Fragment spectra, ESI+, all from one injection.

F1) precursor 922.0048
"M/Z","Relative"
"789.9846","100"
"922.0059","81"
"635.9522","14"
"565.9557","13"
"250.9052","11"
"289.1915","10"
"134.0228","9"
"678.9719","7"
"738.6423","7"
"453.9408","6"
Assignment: Unknown. RT = 8.0 min

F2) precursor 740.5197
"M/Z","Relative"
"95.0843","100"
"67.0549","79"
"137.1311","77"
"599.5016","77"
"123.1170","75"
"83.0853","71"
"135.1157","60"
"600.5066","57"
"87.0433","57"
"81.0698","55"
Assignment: [M+H]+ of PE 36:4, C41H74NO8P (rule-based lipid annotation). RT = 10.2 min.
Fragment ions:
- 600.5066 = C39H68O4+•
- 599.5016 = C39H67O4+
- 135.1157 = C10H15+
- 123.1170 = C9H15+
- 87.0433 = C4H7O2+
- 83.0853 = C6H11+
- 81.0698 = C6H9+
- 67.0549 = C5H7+

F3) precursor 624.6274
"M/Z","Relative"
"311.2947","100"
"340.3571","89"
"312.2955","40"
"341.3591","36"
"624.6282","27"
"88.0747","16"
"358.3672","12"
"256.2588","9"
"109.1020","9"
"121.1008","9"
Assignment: C40H82NO3+; most likely C40H81NO3 as [M+H]+. No structure assigned. Class: Fatty Acyls. RT = 9.5 min.
Candidates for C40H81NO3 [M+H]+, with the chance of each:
- 2-[2-hydroxyethyl(octadecyl)amino]ethyl octadecanoate, CCCCCCCCCCCCCCCCCCN(CCO)CCOC(=O)CCCCCCCCCCCCCCCCC (0.54)
- none of these (0.46)
Fragment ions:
- 624.6282 = C40H82NO3+ (precursor)
- 358.3672 = C22H48NO2+
- 340.3571 = C22H46NO+
- 311.2947 = C20H39O2+
- 121.1008 = C9H13+
- 109.1020 = C8H13+
- 88.0747 = C4H10NO+

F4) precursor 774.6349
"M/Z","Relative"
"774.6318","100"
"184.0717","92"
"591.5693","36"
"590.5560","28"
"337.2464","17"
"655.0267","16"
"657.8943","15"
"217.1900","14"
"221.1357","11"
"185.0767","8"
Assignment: Level 3: PC O-36:1 | C44H88NO7P | [M+H]+. RT = 8.1 min.
Fragment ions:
- 774.6318 = C44H89NO7P+ (precursor)
- 591.5693 = C39H75O3+
- 184.0717 = C9H12O4+•

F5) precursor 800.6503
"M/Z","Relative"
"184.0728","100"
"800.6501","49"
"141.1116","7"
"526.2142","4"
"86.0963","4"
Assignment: Lipid: PC O-38:2 (C46H90NO7P, [M+H]+). RT = 10.1 min.
Fragment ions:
- 800.6501 = C46H91NO7P+ (precursor)
- 184.0728 = C5H15NO4P+

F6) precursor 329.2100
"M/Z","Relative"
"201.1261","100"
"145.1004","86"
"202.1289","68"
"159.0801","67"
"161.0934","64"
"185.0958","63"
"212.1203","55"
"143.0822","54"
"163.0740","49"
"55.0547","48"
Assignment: The ion is C21H29O3+. RT = 6.2 min.
Fragment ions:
- 212.1203 = C15H16O+•
- 201.1261 = C14H17O+
- 185.0958 = C13H13O+
- 159.0801 = C11H11O+
- 145.1004 = C11H13+
- 55.0547 = C4H7+

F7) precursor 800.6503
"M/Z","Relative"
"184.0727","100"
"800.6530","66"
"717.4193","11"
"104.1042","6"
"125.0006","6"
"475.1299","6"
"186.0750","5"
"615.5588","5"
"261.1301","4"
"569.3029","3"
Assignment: ether phosphatidylcholine; PC O-38:2; C46H90NO7P; [M+H]+. RT = 11.6 min.
Fragment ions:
- 800.6530 = C46H91NO7P+ (precursor)
- 184.0727 = C5H15NO4P+
- 125.0006 = C2H6O4P+

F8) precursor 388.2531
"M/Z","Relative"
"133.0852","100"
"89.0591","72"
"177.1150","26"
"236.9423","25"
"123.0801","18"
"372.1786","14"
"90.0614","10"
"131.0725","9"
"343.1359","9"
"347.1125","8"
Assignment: The ion is C16H38NO9+. RT = 2.2 min.
Fragment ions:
- 177.1150 = C11H15NO+•
- 133.0852 = C6H13O3+
- 123.0801 = C8H11O+
- 89.0591 = C4H9O2+

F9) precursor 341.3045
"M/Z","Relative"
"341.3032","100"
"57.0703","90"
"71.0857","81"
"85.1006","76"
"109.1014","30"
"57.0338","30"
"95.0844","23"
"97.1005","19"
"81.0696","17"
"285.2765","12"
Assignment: The ion is C21H41O3+. RT = 9.7 min.
Fragment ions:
- 341.3032 = C21H41O3+ (precursor)
- 109.1014 = C8H13+
- 97.1005 = C7H13+
- 95.0844 = C7H11+
- 85.1006 = C6H13+
- 81.0696 = C6H9+
- 71.0857 = C5H11+
- 57.0703 = C4H9+
- 57.0338 = C3H5O+

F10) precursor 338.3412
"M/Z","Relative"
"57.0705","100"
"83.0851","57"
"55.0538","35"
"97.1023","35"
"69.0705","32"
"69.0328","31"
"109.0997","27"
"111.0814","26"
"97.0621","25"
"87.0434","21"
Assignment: The ion is C22H44NO+. RT = 10.7 min.
Fragment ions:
- 83.0851 = C6H11+
- 69.0705 = C5H9+
- 69.0328 = C4H5O+
- 57.0705 = C4H9+
- 55.0538 = C4H7+

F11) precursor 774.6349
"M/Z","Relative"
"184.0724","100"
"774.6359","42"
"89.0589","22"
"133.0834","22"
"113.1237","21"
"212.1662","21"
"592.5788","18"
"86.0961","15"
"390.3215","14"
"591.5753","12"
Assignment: Level 3: PC O-36:1 | C44H88NO7P | [M+H]+. RT = 7.7 min.
Fragment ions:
- 774.6359 = C44H89NO7P+ (precursor)
- 592.5788 = C42H74N+
- 591.5753 = C42H73N+•
- 184.0724 = C5H15NO4P+
- 86.0961 = C5H12N+

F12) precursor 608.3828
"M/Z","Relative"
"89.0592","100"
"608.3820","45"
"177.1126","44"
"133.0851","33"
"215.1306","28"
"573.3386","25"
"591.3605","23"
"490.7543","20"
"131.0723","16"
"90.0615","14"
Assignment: The ion is C26H58NO14+. RT = 3.7 min.
Fragment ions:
- 608.3820 = C26H58NO14+ (precursor)
- 591.3605 = C26H55O14+ loss of NH3
- 215.1306 = C14H17NO+•
- 177.1126 = C8H17O4+
- 133.0851 = C6H13O3+
- 89.0592 = C4H9O2+

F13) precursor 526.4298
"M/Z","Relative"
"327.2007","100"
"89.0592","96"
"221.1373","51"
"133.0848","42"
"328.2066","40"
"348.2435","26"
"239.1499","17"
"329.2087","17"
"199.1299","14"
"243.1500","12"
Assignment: C27H60NO8+; most likely C27H56O8 as [M+NH4]+. No structure assigned. RT = 7.9 min.
Candidates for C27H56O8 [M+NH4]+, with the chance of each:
- CCCCCCCCCCCC(C)OCCOCCOCCOCCOCCOCCOCCO (in silico) (0.07)
- CCCCCCCCCCCCCOCCOCCOCCOCCOCCOCCOCCO (0.07)
- none of these (0.86)
Fragment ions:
- 327.2007 = C14H31O8+
- 239.1499 = C10H23O6+

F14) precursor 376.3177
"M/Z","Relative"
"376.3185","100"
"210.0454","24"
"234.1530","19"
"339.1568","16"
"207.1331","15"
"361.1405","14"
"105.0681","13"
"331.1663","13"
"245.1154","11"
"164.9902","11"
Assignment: Unknown. RT = 7.8 min

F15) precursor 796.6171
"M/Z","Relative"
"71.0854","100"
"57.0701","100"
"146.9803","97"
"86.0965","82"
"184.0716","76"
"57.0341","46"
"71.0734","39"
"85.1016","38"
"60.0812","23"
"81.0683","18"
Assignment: [M+Na]+ of PC O-36:1, C44H88NO7P. Another ion of the same compound would help confirm this. RT = 9.4 min.
Fragment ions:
- 184.0716 = C9H12O4+•
- 86.0965 = C5H12N+
- 85.1016 = C6H13+
- 71.0854 = C5H11+
- 60.0812 = C3H10N+
- 57.0701 = C4H9+
- 57.0341 = C3H5O+

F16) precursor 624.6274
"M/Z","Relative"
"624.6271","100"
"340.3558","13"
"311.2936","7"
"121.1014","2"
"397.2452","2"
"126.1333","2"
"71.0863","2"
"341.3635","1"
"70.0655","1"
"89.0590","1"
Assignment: The ion is C40H82NO3+. RT = 11.7 min.
Candidates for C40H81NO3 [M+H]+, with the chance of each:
- 2-[2-hydroxyethyl(octadecyl)amino]ethyl octadecanoate, CCCCCCCCCCCCCCCCCCN(CCO)CCOC(=O)CCCCCCCCCCCCCCCCC (0.23)
- none of these (0.77)
Fragment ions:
- 624.6271 = C40H82NO3+ (precursor)
- 340.3558 = C22H46NO+
- 311.2936 = C20H39O2+
- 121.1014 = C9H13+
- 71.0863 = C5H11+
- 70.0655 = C4H8N+

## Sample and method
Source: Tolypocladium inflatum
Mass spectrometer: 6545 Q-TOF LC/MS
Preparation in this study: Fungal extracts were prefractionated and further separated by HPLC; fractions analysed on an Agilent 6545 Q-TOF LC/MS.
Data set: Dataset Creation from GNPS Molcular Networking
